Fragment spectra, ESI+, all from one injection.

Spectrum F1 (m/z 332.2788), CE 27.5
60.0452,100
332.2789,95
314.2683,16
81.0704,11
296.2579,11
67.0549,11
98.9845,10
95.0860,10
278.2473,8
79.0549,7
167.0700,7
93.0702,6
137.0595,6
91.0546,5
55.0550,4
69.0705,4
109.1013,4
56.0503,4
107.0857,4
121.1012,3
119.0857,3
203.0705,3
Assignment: C18H38NO4+; most likely C18H37NO4 as [M+H]+. No structure assigned. (p = 0.94).
Candidates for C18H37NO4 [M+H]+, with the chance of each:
- OCC(O)CCCCCCCCCCC1CCC(O)C(CO)N1 0.14
- not listed 0.86
Assigned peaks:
- m/z 55.0550 C4H7+
- m/z 60.0452 C2H6NO+
- m/z 67.0549 C5H7+
- m/z 69.0705 C5H9+
- m/z 79.0549 C6H7+
- m/z 81.0704 C6H9+
- m/z 91.0546 C7H7+
- m/z 93.0702 C7H9+
- m/z 95.0860 C7H11+
- m/z 109.1013 C8H13+
- m/z 137.0595 C8H9O2+ (loss of C10H29NO2)
- m/z 278.2473 C18H32NO+ (loss of 3 H2O)
- m/z 296.2579 C18H34NO2+ (loss of 2 H2O)
- m/z 314.2683 C18H36NO3+ (loss of H2O)
- m/z 332.2789 C18H38NO4+ precursor

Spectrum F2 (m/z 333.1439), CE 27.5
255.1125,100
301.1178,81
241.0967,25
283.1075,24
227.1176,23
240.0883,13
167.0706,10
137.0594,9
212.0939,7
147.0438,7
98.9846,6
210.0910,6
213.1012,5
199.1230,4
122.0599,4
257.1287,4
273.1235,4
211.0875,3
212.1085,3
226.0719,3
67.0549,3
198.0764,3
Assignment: C17H21N2O5+; most likely C17H20N2O5 as [M+H]+. No structure assigned. (p = 0.92).
Assigned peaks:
- m/z 137.0594 C8H9O2+ (loss of C9H12N2O3)
- m/z 147.0438 C9H7O2+ (loss of C8H14N2O3)
- m/z 167.0706 C9H11O3+ (loss of C8H10N2O2)
- m/z 199.1230 C13H15N2+ (loss of C4H6O5)
- m/z 210.0910 C14H12NO+ (loss of C3H9NO4)
- m/z 227.1176 C14H15N2O+ (loss of C3H6O4)
- m/z 241.0967 C14H13N2O2+ (loss of C3H8O3)
- m/z 255.1125 C15H15N2O2+ (loss of C2H6O3)
- m/z 283.1075 C16H15N2O3+ (loss of CH6O2)
- m/z 301.1178 C16H17N2O4+ (loss of CH4O)

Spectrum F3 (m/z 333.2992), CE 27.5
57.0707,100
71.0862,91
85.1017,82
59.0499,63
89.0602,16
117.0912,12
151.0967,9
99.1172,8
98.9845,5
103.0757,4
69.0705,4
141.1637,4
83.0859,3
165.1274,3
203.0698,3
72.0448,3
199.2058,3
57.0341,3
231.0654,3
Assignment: C19H41O4+; most likely C19H40O4 as [M+H]+. No structure assigned. (p = 0.98).
Assigned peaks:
- m/z 57.0707 C4H9+
- m/z 59.0499 C3H7O+
- m/z 69.0705 C5H9+
- m/z 71.0862 C5H11+
- m/z 85.1017 C6H13+
- m/z 99.1172 C7H15+
- m/z 103.0757 C5H11O2+
- m/z 117.0912 C6H13O2+
- m/z 151.0967 C6H15O4+ (loss of C13H26)

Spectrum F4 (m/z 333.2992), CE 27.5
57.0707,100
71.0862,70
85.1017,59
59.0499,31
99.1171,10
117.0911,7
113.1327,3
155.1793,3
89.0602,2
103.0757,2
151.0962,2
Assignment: C19H41O4+; most likely C19H40O4 as [M+H]+. No structure assigned. (p = 0.98).
Assigned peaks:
- m/z 57.0707 C4H9+
- m/z 59.0499 C3H7O+
- m/z 71.0862 C5H11+
- m/z 85.1017 C6H13+
- m/z 99.1171 C7H15+
- m/z 117.0911 C6H13O2+

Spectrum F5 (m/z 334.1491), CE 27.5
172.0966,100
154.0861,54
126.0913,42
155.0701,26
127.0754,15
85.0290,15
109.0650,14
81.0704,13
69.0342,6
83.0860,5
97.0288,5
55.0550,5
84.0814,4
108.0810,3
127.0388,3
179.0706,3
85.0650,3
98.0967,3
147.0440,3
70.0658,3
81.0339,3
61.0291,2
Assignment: The ion is C14H24NO8+. (p = 1.00).
Assigned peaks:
- m/z 55.0550 C4H7+
- m/z 69.0342 C4H5O+
- m/z 81.0704 C6H9+
- m/z 83.0860 C6H11+
- m/z 84.0814 C5H10N+
- m/z 85.0290 C4H5O2+
- m/z 97.0288 C5H5O2+
- m/z 109.0650 C7H9O+
- m/z 126.0913 C7H12NO+
- m/z 127.0754 C7H11O2+
- m/z 154.0861 C8H12NO2+ (loss of C6H12O6)
- m/z 155.0701 C8H11O3+ (loss of C6H13NO5)
- m/z 172.0966 C8H14NO3+ (loss of C6H10O5)

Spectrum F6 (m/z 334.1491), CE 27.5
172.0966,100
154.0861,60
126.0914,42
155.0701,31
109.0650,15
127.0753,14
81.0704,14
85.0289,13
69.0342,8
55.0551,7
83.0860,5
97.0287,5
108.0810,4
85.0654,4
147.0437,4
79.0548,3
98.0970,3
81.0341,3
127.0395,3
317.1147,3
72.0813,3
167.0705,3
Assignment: The ion is C14H24NO8+. (p = 1.00).
Assigned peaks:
- m/z 55.0551 C4H7+
- m/z 69.0342 C4H5O+
- m/z 81.0704 C6H9+
- m/z 83.0860 C6H11+
- m/z 85.0289 C4H5O2+
- m/z 97.0287 C5H5O2+
- m/z 109.0650 C7H9O+
- m/z 126.0914 C7H12NO+
- m/z 127.0753 C7H11O2+
- m/z 154.0861 C8H12NO2+ (loss of C6H12O6)
- m/z 155.0701 C8H11O3+ (loss of C6H13NO5)
- m/z 172.0966 C8H14NO3+ (loss of C6H10O5)

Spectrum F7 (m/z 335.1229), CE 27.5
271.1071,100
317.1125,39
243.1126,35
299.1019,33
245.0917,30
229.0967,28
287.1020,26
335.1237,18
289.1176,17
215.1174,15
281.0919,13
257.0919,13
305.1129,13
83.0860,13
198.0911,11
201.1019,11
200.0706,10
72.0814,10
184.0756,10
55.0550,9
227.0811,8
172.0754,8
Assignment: C16H19N2O6+; most likely C16H18N2O6 as [M+H]+. No structure assigned. (p = 0.83).
Assigned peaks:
- m/z 55.0550 C4H7+
- m/z 72.0814 C4H10N+
- m/z 83.0860 C6H11+
- m/z 172.0754 C11H10NO+ (loss of C5H9NO5)
- m/z 184.0756 C12H10NO+ (loss of C4H9NO5)
- m/z 198.0911 C13H12NO+ (loss of C3H7NO5)
- m/z 200.0706 C12H10NO2+ (loss of C4H9NO4)
- m/z 201.1019 C12H13N2O+ (loss of C4H6O5)
- m/z 215.1174 C13H15N2O+ (loss of C3H4O5)
- m/z 227.0811 C13H11N2O2+ (loss of C3H8O4)
- m/z 229.0967 C13H13N2O2+ (loss of C3H6O4)
- m/z 243.1126 C14H15N2O2+ (loss of C2H4O4)
- m/z 245.0917 C13H13N2O3+ (loss of C3H6O3)
- m/z 257.0919 C14H13N2O3+ (loss of C2H6O3)
- m/z 271.1071 C15H15N2O3+ (loss of CH2O2 + H2O)
- m/z 281.0919 C16H13N2O3+ (loss of 3 H2O)
- m/z 287.1020 C15H15N2O4+ (loss of CH4O2)
- m/z 289.1176 C15H17N2O4+ (loss of CH2O2)
- m/z 299.1019 C16H15N2O4+ (loss of 2 H2O)
- m/z 305.1129 C15H17N2O5+ (loss of CH2O)
- m/z 317.1125 C16H17N2O5+ (loss of H2O)
- m/z 335.1237 C16H19N2O6+ precursor

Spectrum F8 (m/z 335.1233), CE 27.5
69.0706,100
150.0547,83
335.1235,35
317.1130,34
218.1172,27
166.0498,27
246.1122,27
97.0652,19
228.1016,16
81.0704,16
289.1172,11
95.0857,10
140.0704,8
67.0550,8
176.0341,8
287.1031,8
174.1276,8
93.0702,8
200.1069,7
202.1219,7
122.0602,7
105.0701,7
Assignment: The ion is C16H19N2O6+. (p = 0.95).
Assigned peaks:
- m/z 67.0550 C5H7+
- m/z 69.0706 C5H9+
- m/z 81.0704 C6H9+
- m/z 93.0702 C7H9+
- m/z 95.0857 C7H11+
- m/z 97.0652 C6H9O+
- m/z 105.0701 C8H9+
- m/z 122.0602 C7H8NO+
- m/z 140.0704 C7H10NO2+ (loss of C9H9NO4)
- m/z 150.0547 C8H8NO2+ (loss of C8H11NO4)
- m/z 166.0498 C8H8NO3+ (loss of C8H11NO3)
- m/z 174.1276 C12H16N+ (loss of C4H3NO6)
- m/z 176.0341 C9H6NO3+ (loss of C7H13NO3)
- m/z 200.1069 C13H14NO+ (loss of C3H5NO5)
- m/z 202.1219 C13H16NO+ (loss of C3H3NO5)
- m/z 218.1172 C13H16NO2+ (loss of C3H3NO4)
- m/z 228.1016 C14H14NO2+ (loss of C2H5NO4)
- m/z 246.1122 C14H16NO3+ (loss of C2H3NO3)
- m/z 287.1031 C15H15N2O4+ (loss of CH4O2)
- m/z 317.1130 C16H17N2O5+ (loss of H2O)
- m/z 335.1235 C16H19N2O6+ precursor

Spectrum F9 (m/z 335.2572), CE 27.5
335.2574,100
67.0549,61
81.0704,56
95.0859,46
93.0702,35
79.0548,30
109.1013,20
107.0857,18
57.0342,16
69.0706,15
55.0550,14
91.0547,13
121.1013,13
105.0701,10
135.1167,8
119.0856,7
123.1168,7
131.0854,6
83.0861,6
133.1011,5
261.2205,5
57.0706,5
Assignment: The ion is C21H35O3+. (p = 1.00).
Assigned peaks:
- m/z 55.0550 C4H7+
- m/z 57.0342 C3H5O+
- m/z 57.0706 C4H9+
- m/z 67.0549 C5H7+
- m/z 69.0706 C5H9+
- m/z 79.0548 C6H7+
- m/z 81.0704 C6H9+
- m/z 83.0861 C6H11+
- m/z 91.0547 C7H7+
- m/z 93.0702 C7H9+
- m/z 95.0859 C7H11+
- m/z 105.0701 C8H9+
- m/z 107.0857 C8H11+
- m/z 109.1013 C8H13+
- m/z 119.0856 C9H11+
- m/z 121.1013 C9H13+
- m/z 123.1168 C9H15+
- m/z 131.0854 C10H11+
- m/z 133.1011 C10H13+
- m/z 135.1167 C10H15+
- m/z 335.2574 C21H35O3+ precursor

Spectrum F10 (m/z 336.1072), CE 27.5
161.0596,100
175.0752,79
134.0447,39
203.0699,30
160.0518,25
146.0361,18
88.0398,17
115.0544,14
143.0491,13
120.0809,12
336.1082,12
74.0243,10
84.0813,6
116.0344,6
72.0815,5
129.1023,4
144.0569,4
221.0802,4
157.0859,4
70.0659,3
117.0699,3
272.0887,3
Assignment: C16H18NO7+; most likely C16H17NO7 as [M+H]+. No structure assigned. (p = 0.91).
Candidates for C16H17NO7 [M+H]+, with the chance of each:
- COc1cc(C=CC=CC(=O)NC(CC(=O)O)C(=O)O)ccc1O (in silico) 0.19
- not listed 0.81
Assigned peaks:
- m/z 72.0815 C4H10N+
- m/z 74.0243 C2H4NO2+
- m/z 84.0813 C5H10N+
- m/z 88.0398 C3H6NO2+
- m/z 115.0544 C9H7+
- m/z 116.0344 C4H6NO3+
- m/z 120.0809 C8H10N+
- m/z 134.0447 C4H8NO4+
- m/z 143.0491 C10H7O+ (loss of C6H11NO6)
- m/z 146.0361 C9H6O2+•
- m/z 160.0518 C10H8O2+•
- m/z 161.0596 C10H9O2+ (loss of C6H9NO5)
- m/z 175.0752 C11H11O2+ (loss of C5H7NO5)
- m/z 203.0699 C12H11O3+ (loss of C4H7NO4)
- m/z 336.1082 C16H18NO7+ precursor

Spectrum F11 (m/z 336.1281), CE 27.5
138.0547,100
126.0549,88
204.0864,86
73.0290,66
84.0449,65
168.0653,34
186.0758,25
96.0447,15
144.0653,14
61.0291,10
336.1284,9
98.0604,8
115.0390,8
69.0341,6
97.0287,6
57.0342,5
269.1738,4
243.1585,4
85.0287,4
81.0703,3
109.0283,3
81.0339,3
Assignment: The ion is C13H22NO9+. (p = 1.00).
Assigned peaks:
- m/z 57.0342 C3H5O+
- m/z 61.0291 C2H5O2+
- m/z 69.0341 C4H5O+
- m/z 73.0290 C3H5O2+
- m/z 84.0449 C4H6NO+
- m/z 96.0447 C5H6NO+
- m/z 97.0287 C5H5O2+
- m/z 98.0604 C5H8NO+
- m/z 115.0390 C5H7O3+
- m/z 126.0549 C6H8NO2+
- m/z 138.0547 C7H8NO2+ (loss of C6H14O7)
- m/z 144.0653 C6H10NO3+ (loss of C7H12O6)
- m/z 168.0653 C8H10NO3+ (loss of C5H12O6)
- m/z 186.0758 C8H12NO4+ (loss of C5H10O5)
- m/z 204.0864 C8H14NO5+ (loss of C5H8O4)
- m/z 336.1284 C13H22NO9+ precursor

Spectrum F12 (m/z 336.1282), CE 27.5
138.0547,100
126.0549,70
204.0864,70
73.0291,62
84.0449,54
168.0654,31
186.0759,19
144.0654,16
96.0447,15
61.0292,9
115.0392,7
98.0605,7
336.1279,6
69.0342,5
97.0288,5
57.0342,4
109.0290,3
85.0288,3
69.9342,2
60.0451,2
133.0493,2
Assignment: The ion is C13H22NO9+. (p = 1.00).
Assigned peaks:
- m/z 57.0342 C3H5O+
- m/z 61.0292 C2H5O2+
- m/z 69.0342 C4H5O+
- m/z 73.0291 C3H5O2+
- m/z 84.0449 C4H6NO+
- m/z 96.0447 C5H6NO+
- m/z 97.0288 C5H5O2+
- m/z 98.0605 C5H8NO+
- m/z 115.0392 C5H7O3+
- m/z 126.0549 C6H8NO2+
- m/z 138.0547 C7H8NO2+ (loss of C6H14O7)
- m/z 144.0654 C6H10NO3+ (loss of C7H12O6)
- m/z 168.0654 C8H10NO3+ (loss of C5H12O6)
- m/z 186.0759 C8H12NO4+ (loss of C5H10O5)
- m/z 204.0864 C8H14NO5+ (loss of C5H8O4)
- m/z 336.1279 C13H22NO9+ precursor

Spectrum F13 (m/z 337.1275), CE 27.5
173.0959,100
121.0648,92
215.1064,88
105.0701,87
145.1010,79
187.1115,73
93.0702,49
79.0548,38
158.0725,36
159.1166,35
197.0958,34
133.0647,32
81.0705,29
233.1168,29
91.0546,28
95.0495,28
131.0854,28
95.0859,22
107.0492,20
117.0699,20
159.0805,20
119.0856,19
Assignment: C17H21O7+; most likely C17H20O7 as [M+H]+. No structure assigned. (p = 0.79).
Assigned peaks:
- m/z 79.0548 C6H7+
- m/z 81.0705 C6H9+
- m/z 91.0546 C7H7+
- m/z 93.0702 C7H9+
- m/z 95.0495 C6H7O+
- m/z 95.0859 C7H11+
- m/z 105.0701 C8H9+
- m/z 107.0492 C7H7O+
- m/z 117.0699 C9H9+
- m/z 119.0856 C9H11+
- m/z 121.0648 C8H9O+
- m/z 131.0854 C10H11+
- m/z 133.0647 C9H9O+
- m/z 145.1010 C11H13+ (loss of C6H8O7)
- m/z 158.0725 C11H10O+•
- m/z 159.0805 C11H11O+ (loss of C6H10O6)
- m/z 159.1166 C12H15+ (loss of C5H6O7)
- m/z 173.0959 C12H13O+ (loss of C5H8O6)
- m/z 187.1115 C13H15O+ (loss of C4H6O6)
- m/z 197.0958 C14H13O+ (loss of C3H8O6)
- m/z 215.1064 C14H15O2+ (loss of C3H6O5)
- m/z 233.1168 C14H17O3+ (loss of C3H4O4)

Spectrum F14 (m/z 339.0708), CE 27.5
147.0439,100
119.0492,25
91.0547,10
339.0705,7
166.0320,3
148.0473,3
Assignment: C15H15O9+; most likely C15H14O9 as [M+H]+. No structure assigned. (p = 0.89).
Candidates, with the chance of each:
- 2-O-acetyl-trans-coutaric acid, CC(=O)OC(C(=O)O)C(OC(=O)C=Cc1ccc(O)cc1)C(=O)O as [M+H]+ 0.08
- Coumaroyl + C6H9O8, O=C(C=Cc1ccc(O)cc1)OC(C(=O)O)C(O)C(O)C(O)C(=O)O as [M+H-H2O]+ 0.04
- not listed 0.88
Assigned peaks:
- m/z 91.0547 C7H7+
- m/z 119.0492 C8H7O+
- m/z 147.0439 C9H7O2+ (loss of C6H8O7)
- m/z 339.0705 C15H15O9+ precursor

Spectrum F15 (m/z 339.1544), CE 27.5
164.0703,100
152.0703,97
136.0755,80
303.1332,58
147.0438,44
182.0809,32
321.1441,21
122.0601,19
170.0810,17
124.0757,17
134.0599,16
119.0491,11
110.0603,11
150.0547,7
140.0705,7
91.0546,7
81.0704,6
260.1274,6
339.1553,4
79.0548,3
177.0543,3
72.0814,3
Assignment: The ion is C16H23N2O6+. (p = 0.93).
Assigned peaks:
- m/z 81.0704 C6H9+
- m/z 91.0546 C7H7+
- m/z 110.0603 C6H8NO+
- m/z 119.0491 C8H7O+
- m/z 122.0601 C7H8NO+
- m/z 124.0757 C7H10NO+
- m/z 134.0599 C8H8NO+
- m/z 136.0755 C8H10NO+
- m/z 140.0705 C7H10NO2+ (loss of C9H13NO4)
- m/z 147.0438 C9H7O2+ (loss of C7H16N2O4)
- m/z 150.0547 C8H8NO2+ (loss of C8H15NO4)
- m/z 152.0703 C8H10NO2+ (loss of C8H13NO4)
- m/z 164.0703 C9H10NO2+ (loss of C7H13NO4)
- m/z 170.0810 C8H12NO3+ (loss of C8H11NO3)
- m/z 182.0809 C9H12NO3+ (loss of C7H11NO3)
- m/z 260.1274 C15H18NO3+ (loss of CH5NO3)
- m/z 303.1332 C16H19N2O4+ (loss of 2 H2O)
- m/z 321.1441 C16H21N2O5+ (loss of H2O)
- m/z 339.1553 C16H23N2O6+ precursor

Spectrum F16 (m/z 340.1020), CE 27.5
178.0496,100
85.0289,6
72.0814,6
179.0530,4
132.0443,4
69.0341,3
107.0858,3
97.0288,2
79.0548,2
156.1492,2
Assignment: C15H18NO8+; most likely C15H17NO8 as [M+H]+. No structure assigned. (p = 0.94).
Candidates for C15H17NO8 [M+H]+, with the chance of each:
- O=c1[nH]c2ccccc2c(O)c1OC1OC(CO)C(O)C(O)C1O (in silico) 0.06
- O=c1[nH]c2ccccc2c(OC2OC(CO)C(O)C(O)C2O)c1O 0.05
- not listed 0.89
Assigned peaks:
- m/z 72.0814 C4H10N+
- m/z 85.0289 C4H5O2+
- m/z 178.0496 C9H8NO3+ (loss of C6H10O5)

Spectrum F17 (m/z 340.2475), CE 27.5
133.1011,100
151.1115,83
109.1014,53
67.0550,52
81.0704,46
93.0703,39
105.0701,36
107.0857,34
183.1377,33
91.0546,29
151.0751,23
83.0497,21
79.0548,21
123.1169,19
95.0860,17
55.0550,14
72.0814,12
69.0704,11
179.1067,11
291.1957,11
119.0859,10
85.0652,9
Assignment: C19H34NO4+; most likely C19H30O4 as [M+NH4]+. No structure assigned. (p = 0.95).
Assigned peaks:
- m/z 55.0550 C4H7+
- m/z 67.0550 C5H7+
- m/z 69.0704 C5H9+
- m/z 79.0548 C6H7+
- m/z 81.0704 C6H9+
- m/z 83.0497 C5H7O+
- m/z 85.0652 C5H9O+
- m/z 91.0546 C7H7+
- m/z 93.0703 C7H9+
- m/z 95.0860 C7H11+
- m/z 105.0701 C8H9+
- m/z 107.0857 C8H11+
- m/z 109.1014 C8H13+
- m/z 119.0859 C9H11+
- m/z 123.1169 C9H15+
- m/z 133.1011 C10H13+
- m/z 151.0751 C9H11O2+ (loss of C10H23NO2)
- m/z 151.1115 C10H15O+ (loss of C9H19NO3)
- m/z 179.1067 C11H15O2+ (loss of C8H19NO2)
- m/z 183.1377 C11H19O2+ (loss of C8H15NO2)
- m/z 291.1957 C18H27O3+ (loss of CH7NO)

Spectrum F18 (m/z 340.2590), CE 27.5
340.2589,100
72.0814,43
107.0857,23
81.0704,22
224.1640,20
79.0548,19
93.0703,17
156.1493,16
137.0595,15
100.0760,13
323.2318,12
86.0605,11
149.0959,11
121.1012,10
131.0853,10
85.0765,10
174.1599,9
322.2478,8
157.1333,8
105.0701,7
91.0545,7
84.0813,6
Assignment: C18H34N3O3+; most likely C18H33N3O3 as [M+H]+. No structure assigned. (p = 0.72).
Assigned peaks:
- m/z 72.0814 C4H10N+
- m/z 79.0548 C6H7+
- m/z 81.0704 C6H9+
- m/z 84.0813 C5H10N+
- m/z 85.0765 C4H9N2+
- m/z 86.0605 C4H8NO+
- m/z 91.0545 C7H7+
- m/z 93.0703 C7H9+
- m/z 100.0760 C5H10NO+
- m/z 105.0701 C8H9+
- m/z 107.0857 C8H11+
- m/z 121.1012 C9H13+
- m/z 131.0853 C10H11+
- m/z 137.0595 C8H9O2+
- m/z 149.0959 C10H13O+ (loss of C8H21N3O2)
- m/z 156.1493 C8H18N3+ (loss of C10H16O3)
- m/z 157.1333 C8H17N2O+ (loss of C10H17NO2)
- m/z 174.1599 C8H20N3O+ (loss of C10H14O2)
- m/z 224.1640 C13H22NO2+ (loss of C5H12N2O)
- m/z 340.2589 C18H34N3O3+ precursor

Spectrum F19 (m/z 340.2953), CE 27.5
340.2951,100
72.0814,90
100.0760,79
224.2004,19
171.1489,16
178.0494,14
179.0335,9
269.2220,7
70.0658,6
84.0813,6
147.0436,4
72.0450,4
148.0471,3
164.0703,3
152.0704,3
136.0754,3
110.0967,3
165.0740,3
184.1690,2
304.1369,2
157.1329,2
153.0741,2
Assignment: The ion is C19H38N3O2+. (p = 0.98).
Assigned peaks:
- m/z 70.0658 C4H8N+
- m/z 72.0450 C3H6NO+
- m/z 72.0814 C4H10N+
- m/z 84.0813 C5H10N+
- m/z 100.0760 C5H10NO+
- m/z 147.0436 C9H7O2+ (loss of C10H31N3)
- m/z 171.1489 C9H19N2O+ (loss of C10H19NO)
- m/z 224.2004 C14H26NO+ (loss of C5H12N2O)
- m/z 269.2220 C15H29N2O2+ (loss of C4H9N)
- m/z 340.2951 C19H38N3O2+ precursor

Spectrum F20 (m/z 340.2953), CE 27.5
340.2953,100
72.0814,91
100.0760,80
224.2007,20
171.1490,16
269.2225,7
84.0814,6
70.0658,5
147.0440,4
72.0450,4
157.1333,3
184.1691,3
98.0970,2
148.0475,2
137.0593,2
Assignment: The ion is C19H38N3O2+. (p = 0.98).
Assigned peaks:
- m/z 70.0658 C4H8N+
- m/z 72.0814 C4H10N+
- m/z 84.0814 C5H10N+
- m/z 100.0760 C5H10NO+
- m/z 147.0440 C9H7O2+ (loss of C10H31N3)
- m/z 171.1490 C9H19N2O+ (loss of C10H19NO)
- m/z 224.2007 C14H26NO+ (loss of C5H12N2O)
- m/z 269.2225 C15H29N2O2+ (loss of C4H9N)
- m/z 340.2953 C19H38N3O2+ precursor

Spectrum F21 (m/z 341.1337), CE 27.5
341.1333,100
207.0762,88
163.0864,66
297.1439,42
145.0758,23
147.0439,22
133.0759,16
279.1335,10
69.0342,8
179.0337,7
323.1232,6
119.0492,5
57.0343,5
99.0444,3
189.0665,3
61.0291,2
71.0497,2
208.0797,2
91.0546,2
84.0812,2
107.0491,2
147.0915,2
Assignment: C15H21N2O7+; most likely C15H20N2O7 as [M+H]+. No structure assigned. (p = 0.79).
Assigned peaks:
- m/z 57.0343 C3H5O+
- m/z 69.0342 C4H5O+
- m/z 119.0492 C8H7O+
- m/z 133.0759 C8H9N2+
- m/z 145.0758 C9H9N2+ (loss of C6H12O7)
- m/z 147.0439 C9H7O2+ (loss of C6H14N2O5)
- m/z 163.0864 C9H11N2O+ (loss of C6H10O6)
- m/z 179.0337 C9H7O4+ (loss of C6H14N2O3)
- m/z 207.0762 C10H11N2O3+ (loss of C5H10O4)
- m/z 279.1335 C14H19N2O4+ (loss of CH2O3)
- m/z 297.1439 C14H21N2O5+ (loss of CO2)
- m/z 323.1232 C15H19N2O6+ (loss of H2O)
- m/z 341.1333 C15H21N2O7+ precursor

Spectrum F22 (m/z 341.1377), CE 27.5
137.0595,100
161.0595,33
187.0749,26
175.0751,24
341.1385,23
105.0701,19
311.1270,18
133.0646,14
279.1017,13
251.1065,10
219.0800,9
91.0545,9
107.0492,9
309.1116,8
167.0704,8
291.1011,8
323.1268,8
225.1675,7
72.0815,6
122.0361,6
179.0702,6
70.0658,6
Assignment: The ion is C20H21O5+. (p = 1.00).
Assigned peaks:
- m/z 91.0545 C7H7+
- m/z 105.0701 C8H9+
- m/z 107.0492 C7H7O+
- m/z 133.0646 C9H9O+
- m/z 137.0595 C8H9O2+
- m/z 161.0595 C10H9O2+ (loss of C10H12O3)
- m/z 167.0704 C9H11O3+ (loss of C11H10O2)
- m/z 175.0751 C11H11O2+ (loss of C9H10O3)
- m/z 179.0702 C10H11O3+ (loss of C10H10O2)
- m/z 187.0749 C12H11O2+ (loss of C8H10O3)
- m/z 219.0800 C16H11O+ (loss of C4H10O4)
- m/z 251.1065 C17H15O2+ (loss of C3H6O3)
- m/z 279.1017 C18H15O3+ (loss of C2H6O2)
- m/z 291.1011 C19H15O3+ (loss of CH6O2)
- m/z 309.1116 C19H17O4+ (loss of CH4O)
- m/z 311.1270 C19H19O4+ (loss of CH2O)
- m/z 341.1385 C20H21O5+ precursor

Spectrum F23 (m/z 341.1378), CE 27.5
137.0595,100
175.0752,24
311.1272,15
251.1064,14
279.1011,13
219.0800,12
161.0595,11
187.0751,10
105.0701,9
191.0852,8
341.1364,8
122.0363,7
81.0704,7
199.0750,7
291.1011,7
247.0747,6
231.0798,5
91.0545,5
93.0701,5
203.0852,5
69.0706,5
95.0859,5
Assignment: The ion is C20H21O5+. (p = 1.00).
Assigned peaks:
- m/z 69.0706 C5H9+
- m/z 81.0704 C6H9+
- m/z 91.0545 C7H7+
- m/z 93.0701 C7H9+
- m/z 95.0859 C7H11+
- m/z 105.0701 C8H9+
- m/z 137.0595 C8H9O2+
- m/z 161.0595 C10H9O2+ (loss of C10H12O3)
- m/z 175.0752 C11H11O2+ (loss of C9H10O3)
- m/z 187.0751 C12H11O2+ (loss of C8H10O3)
- m/z 191.0852 C15H11+ (loss of C5H10O5)
- m/z 199.0750 C13H11O2+ (loss of C7H10O3)
- m/z 203.0852 C16H11+ (loss of C4H10O5)
- m/z 219.0800 C16H11O+ (loss of C4H10O4)
- m/z 231.0798 C17H11O+ (loss of C3H10O4)
- m/z 247.0747 C17H11O2+ (loss of C3H10O3)
- m/z 251.1064 C17H15O2+ (loss of C3H6O3)
- m/z 279.1011 C18H15O3+ (loss of C2H6O2)
- m/z 291.1011 C19H15O3+ (loss of CH6O2)
- m/z 311.1272 C19H19O4+ (loss of CH2O)
- m/z 341.1364 C20H21O5+ precursor

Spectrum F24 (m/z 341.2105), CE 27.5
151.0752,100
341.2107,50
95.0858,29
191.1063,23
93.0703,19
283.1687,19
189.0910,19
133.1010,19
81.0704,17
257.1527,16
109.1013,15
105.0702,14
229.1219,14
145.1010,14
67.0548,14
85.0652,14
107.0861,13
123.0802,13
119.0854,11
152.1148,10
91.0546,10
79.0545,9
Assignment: The ion is C22H29O3+. (p = 1.00).
Assigned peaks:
- m/z 67.0548 C5H7+
- m/z 79.0545 C6H7+
- m/z 81.0704 C6H9+
- m/z 85.0652 C5H9O+
- m/z 91.0546 C7H7+
- m/z 93.0703 C7H9+
- m/z 95.0858 C7H11+
- m/z 105.0702 C8H9+
- m/z 107.0861 C8H11+
- m/z 109.1013 C8H13+
- m/z 119.0854 C9H11+
- m/z 123.0802 C8H11O+
- m/z 133.1010 C10H13+
- m/z 145.1010 C11H13+ (loss of C11H16O3)
- m/z 151.0752 C9H11O2+ (loss of C13H18O)
- m/z 189.0910 C12H13O2+ (loss of C10H16O)
- m/z 191.1063 C12H15O2+ (loss of C10H14O)
- m/z 229.1219 C15H17O2+ (loss of C7H12O)
- m/z 283.1687 C19H23O2+ (loss of C3H6O)
- m/z 341.2107 C22H29O3+ precursor

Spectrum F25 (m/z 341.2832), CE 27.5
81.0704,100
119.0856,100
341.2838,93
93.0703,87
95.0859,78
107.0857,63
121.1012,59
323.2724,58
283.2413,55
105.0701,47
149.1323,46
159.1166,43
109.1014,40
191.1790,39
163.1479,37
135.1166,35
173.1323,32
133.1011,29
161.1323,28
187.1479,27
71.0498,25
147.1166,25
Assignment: The ion is C24H37O+. (p = 1.00).
Assigned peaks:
- m/z 71.0498 C4H7O+
- m/z 81.0704 C6H9+
- m/z 93.0703 C7H9+
- m/z 95.0859 C7H11+
- m/z 105.0701 C8H9+
- m/z 107.0857 C8H11+
- m/z 109.1014 C8H13+
- m/z 119.0856 C9H11+
- m/z 121.1012 C9H13+
- m/z 133.1011 C10H13+
- m/z 135.1166 C10H15+
- m/z 147.1166 C11H15+ (loss of C13H22O)
- m/z 149.1323 C11H17+ (loss of C13H20O)
- m/z 159.1166 C12H15+ (loss of C12H22O)
- m/z 161.1323 C12H17+ (loss of C12H20O)
- m/z 163.1479 C12H19+ (loss of C12H18O)
- m/z 173.1323 C13H17+ (loss of C11H20O)
- m/z 187.1479 C14H19+ (loss of C10H18O)
- m/z 191.1790 C14H23+ (loss of C10H14O)
- m/z 283.2413 C21H31+ (loss of C3H6O)
- m/z 323.2724 C24H35+ (loss of H2O)
- m/z 341.2838 C24H37O+ precursor

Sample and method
Organism listed for the study: Pithecellobium dulce
Mass spectrometer: Q Exactive
Study: Reference metabolome of Pithecellobium dulce, several tissues, redundant spectra removed
